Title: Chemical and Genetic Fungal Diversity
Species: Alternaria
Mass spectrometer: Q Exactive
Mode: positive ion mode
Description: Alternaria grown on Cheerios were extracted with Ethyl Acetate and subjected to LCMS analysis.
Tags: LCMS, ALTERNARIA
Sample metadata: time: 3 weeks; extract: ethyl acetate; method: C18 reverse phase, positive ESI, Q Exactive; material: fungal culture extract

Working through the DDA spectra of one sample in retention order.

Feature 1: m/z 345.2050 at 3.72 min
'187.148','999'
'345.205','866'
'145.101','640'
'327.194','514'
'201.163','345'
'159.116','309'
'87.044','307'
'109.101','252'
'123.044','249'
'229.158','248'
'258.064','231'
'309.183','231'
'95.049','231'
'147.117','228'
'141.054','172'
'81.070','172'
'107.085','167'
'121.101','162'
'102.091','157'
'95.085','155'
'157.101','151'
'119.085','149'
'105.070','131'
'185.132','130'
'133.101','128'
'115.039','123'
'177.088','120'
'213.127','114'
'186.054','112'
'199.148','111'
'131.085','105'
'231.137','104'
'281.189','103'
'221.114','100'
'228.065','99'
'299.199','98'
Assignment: Peaks explained: 327.194 C21H27O3+, 187.148 C14H19+, 145.101 C11H13+. The ion is C21H29O4+. Confidence 1.00.

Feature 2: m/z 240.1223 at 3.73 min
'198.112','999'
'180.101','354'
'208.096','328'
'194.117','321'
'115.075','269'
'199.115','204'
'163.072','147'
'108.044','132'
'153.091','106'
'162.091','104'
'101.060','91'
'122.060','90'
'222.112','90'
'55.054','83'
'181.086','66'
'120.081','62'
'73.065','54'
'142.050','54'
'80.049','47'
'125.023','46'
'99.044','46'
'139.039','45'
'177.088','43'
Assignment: Fragments: 208.096 C11H14NO3+, 198.112 C10H16NO3+, 180.101 C10H14NO2+. C12H18NO4+; most likely C12H17NO4 as [M+H]+. No structure assigned. Confidence 0.97.

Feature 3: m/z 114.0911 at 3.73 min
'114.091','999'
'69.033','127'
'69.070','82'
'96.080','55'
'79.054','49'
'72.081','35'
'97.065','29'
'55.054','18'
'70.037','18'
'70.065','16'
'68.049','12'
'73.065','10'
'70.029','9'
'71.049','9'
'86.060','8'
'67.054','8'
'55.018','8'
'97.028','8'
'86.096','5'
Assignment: Main product ions: 96.080 C6H10N+, 79.054 C6H7+, 69.070 C5H9+, 69.033 C4H5O+. The ion is C6H12NO+. Confidence 1.00.

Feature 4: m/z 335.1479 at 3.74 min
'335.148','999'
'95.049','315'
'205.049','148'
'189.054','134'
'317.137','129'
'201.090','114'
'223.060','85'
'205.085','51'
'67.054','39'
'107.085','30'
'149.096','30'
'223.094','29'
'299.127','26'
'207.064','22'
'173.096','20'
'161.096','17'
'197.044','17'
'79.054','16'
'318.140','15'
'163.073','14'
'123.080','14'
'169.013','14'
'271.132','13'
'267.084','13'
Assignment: Fragment formulas: 317.137 C18H21O5+, 205.049 C11H9O4+, 189.054 C11H9O3+, 95.049 C6H7O+. C18H23O6+; most likely C18H22O6 as [M+H]+. No structure assigned. Confidence 0.80.

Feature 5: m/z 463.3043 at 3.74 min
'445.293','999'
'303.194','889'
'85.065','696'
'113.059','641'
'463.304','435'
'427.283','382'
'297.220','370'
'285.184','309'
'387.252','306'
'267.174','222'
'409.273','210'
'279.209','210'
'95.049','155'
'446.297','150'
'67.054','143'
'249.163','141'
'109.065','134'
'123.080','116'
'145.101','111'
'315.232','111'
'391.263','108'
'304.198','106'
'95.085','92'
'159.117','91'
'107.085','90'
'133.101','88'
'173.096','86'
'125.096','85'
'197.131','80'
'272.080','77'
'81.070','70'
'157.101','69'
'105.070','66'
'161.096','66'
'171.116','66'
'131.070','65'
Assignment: Fragment formulas: 445.293 C27H41O5+, 427.283 C27H39O4+, 303.194 C19H27O3+, 297.220 C21H29O+, 113.059 C6H9O2+, 85.065 C5H9O+. The ion is C27H43O6+. Confidence 1.00.

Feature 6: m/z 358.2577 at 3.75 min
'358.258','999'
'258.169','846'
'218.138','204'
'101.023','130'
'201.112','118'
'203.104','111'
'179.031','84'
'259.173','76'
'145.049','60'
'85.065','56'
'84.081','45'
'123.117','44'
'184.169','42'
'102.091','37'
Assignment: Main product ions: 258.169 C13H24NO4+, 218.138 C10H20NO4+, 201.112 C10H17O4+, 145.049 C6H9O4+, 101.023 C4H5O3+, 85.065 C5H9O+. C19H36NO5+; most likely C19H35NO5 as [M+H]+. No structure assigned. Confidence 0.98.
Possible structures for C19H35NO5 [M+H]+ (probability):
CCCCOC(=O)CCC(=O)OCCN1C(C)(C)CC(O)CC1(C)C (in silico): 0.20
CC(C)COC(=O)CCC(=O)OCCN1C(C)(C)CC(O)CC1(C)C (in silico): 0.03
none of these: 0.77

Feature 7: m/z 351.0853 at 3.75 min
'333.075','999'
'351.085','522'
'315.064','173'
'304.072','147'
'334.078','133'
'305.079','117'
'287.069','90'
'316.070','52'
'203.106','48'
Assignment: Main product ions: 333.075 C20H13O5+, 315.064 C20H11O4+, 305.079 C19H13O4+, 287.069 C19H11O3+. C20H15O6+; most likely C20H14O6 as [M+H]+. No structure assigned. Confidence 0.88.
Possible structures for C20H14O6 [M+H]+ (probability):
Stemphyltoxin II, O=C1CCC2(O)c3c(ccc(O)c31)-c1ccc(O)c3c1C2C1OC1C3=O: 0.10
O=C1C=Cc2c3c4c(c(O)ccc4c4ccc(O)c1c24)C(O)C(O)C3O: 0.09
Alteichin, O=C1CC(O)C2c3c(ccc(O)c31)-c1ccc(O)c3c1C2(O)C=CC3=O: 0.04
none of these: 0.77

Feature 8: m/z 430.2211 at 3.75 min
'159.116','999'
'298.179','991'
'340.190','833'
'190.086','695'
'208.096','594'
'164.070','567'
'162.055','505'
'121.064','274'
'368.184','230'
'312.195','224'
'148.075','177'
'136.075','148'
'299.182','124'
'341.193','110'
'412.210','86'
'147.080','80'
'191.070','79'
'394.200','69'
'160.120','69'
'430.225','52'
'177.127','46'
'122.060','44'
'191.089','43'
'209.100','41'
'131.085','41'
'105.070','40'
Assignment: Fragments: 298.179 C19H24NO2+, 159.116 C12H15+. The ion is C24H32NO6+. Confidence 0.96.

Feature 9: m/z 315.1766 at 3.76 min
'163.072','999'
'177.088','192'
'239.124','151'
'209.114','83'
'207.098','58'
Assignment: The ion is C12H23N6O4+. This ion alone may not settle the call. Confidence 0.95.

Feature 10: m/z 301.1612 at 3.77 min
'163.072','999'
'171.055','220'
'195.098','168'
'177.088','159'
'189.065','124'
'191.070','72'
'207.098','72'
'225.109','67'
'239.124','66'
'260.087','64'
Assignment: Assigned ions: 207.098 C8H11N6O+, 195.098 C7H11N6O+, 163.072 C6H7N6+. C11H21N6O4+; most likely C11H20N6O4 as [M+H]+. No structure assigned. Confidence 0.90.
Possible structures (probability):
COCNc1nc(N(CO)COC)nc(N(CO)COC)n1 as [M+H-H2O]+: 0.18
COCNc1nc(NC(C)=O)nc(N(COC)COC)n1 as [M+H]+: 0.07
COCN(CO)c1nc(NCO)nc(N(COC)COC)n1 as [M+H-H2O]+: 0.06
COCNc1nc(N(C)COC)nc(N(C=O)COC)n1 as [M+H]+: 0.04
none of these: 0.65

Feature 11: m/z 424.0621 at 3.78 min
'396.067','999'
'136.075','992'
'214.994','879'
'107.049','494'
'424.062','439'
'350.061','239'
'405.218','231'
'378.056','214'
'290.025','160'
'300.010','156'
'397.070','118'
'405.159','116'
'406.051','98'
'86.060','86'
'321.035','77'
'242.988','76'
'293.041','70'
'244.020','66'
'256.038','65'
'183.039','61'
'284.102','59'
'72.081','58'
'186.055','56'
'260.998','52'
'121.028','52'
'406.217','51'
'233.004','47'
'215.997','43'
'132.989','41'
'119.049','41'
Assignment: Main product ions: 396.067 C16H18N3O5S2+, 350.061 C15H16N3O3S2+, 136.075 C8H10NO+, 107.049 C7H7O+. C17H18N3O6S2+; most likely C17H17N3O6S2 as [M+H]+. No structure assigned. Confidence 0.90.

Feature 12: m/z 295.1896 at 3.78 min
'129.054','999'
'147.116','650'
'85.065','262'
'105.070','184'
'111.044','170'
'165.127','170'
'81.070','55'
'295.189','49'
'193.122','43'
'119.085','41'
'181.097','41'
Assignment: Peaks explained: 165.127 C11H17O+, 147.116 C11H15+, 129.054 C6H9O3+, 111.044 C6H7O2+, 105.070 C8H9+, 85.065 C5H9O+. C17H27O4+; most likely C17H26O4 as [M+H]+. No structure assigned. Confidence 0.76.

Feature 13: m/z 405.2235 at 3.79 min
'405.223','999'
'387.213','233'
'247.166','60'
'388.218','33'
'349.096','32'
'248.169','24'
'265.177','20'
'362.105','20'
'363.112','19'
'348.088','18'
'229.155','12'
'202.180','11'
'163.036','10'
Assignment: C21H34NaO6+; most likely C21H34O6 as [M+Na]+. No structure assigned. Likely class: Prenol lipids. Confidence 0.96.
Possible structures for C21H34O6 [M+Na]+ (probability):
Bicycloalternarene A, CC(C)=CCCC(C)(O)C(O)CCC(C)(O)C1CC2=C(CCC(O)C2=O)O1: 0.09
Bicycloalternarene B, CC(=CCCC(C)(O)C1CC2=C(CCC(O)C2=O)O1)CCC(O)C(C)(C)O: 0.08
none of these: 0.83

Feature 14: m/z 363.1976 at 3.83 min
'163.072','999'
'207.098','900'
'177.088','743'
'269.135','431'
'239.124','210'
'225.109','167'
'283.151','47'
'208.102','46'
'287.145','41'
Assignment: Fragments: 177.088 C7H9N6+, 163.072 C6H7N6+. C13H27N6O6+; most likely C13H26N6O6 as [M+H]+. No structure assigned. Likely class: Organonitrogen compounds. Confidence 0.94.
Possible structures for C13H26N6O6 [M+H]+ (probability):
COCN(CO)c1nc(N(CO)COC)nc(N(COC)COC)n1: 0.46
COCN(COC)c1nc(N(CO)CO)nc(N(COC)COC)n1: 0.23
none of these: 0.31

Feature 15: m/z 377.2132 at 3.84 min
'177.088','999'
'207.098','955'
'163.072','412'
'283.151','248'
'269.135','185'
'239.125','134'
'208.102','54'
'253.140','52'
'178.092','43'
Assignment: Fragments: 207.098 C8H11N6O+, 177.088 C7H9N6+, 163.072 C6H7N6+. C14H28N6O6, [M+H]+, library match (level 2). SMILES COCN(CO)c1nc(N(COC)COC)nc(N(COC)COC)n1

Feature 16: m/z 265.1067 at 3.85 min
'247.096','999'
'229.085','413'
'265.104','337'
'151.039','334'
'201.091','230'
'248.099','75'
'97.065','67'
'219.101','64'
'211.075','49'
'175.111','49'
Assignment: Assigned ions: 247.096 C14H15O4+, 229.085 C14H13O3+. The ion is C14H17O5+. Confidence 1.00.

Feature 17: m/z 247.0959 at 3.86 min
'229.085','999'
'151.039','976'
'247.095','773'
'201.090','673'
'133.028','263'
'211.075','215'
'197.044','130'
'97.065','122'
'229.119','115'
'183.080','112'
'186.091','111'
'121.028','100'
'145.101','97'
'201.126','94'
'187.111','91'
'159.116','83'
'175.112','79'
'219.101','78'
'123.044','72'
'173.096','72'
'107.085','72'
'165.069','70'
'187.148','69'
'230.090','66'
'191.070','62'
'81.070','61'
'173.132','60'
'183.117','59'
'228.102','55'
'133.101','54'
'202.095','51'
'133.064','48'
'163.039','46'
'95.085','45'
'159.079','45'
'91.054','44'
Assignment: Assigned ions: 229.085 C14H13O3+, 201.090 C13H13O2+, 151.039 C8H7O3+. The ion is C14H15O4+. Confidence 1.00. Possibly an in-source product of 16.

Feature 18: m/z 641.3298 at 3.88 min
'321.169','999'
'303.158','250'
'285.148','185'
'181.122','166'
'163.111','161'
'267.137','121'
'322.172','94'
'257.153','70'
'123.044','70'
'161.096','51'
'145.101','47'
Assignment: Assigned ions: 321.169 C18H25O5+, 303.158 C18H23O4+, 285.148 C18H21O3+, 267.137 C18H19O2+, 181.122 C11H17O2+, 163.111 C11H15O+. The ion is C36H49O10+. Confidence 0.93.
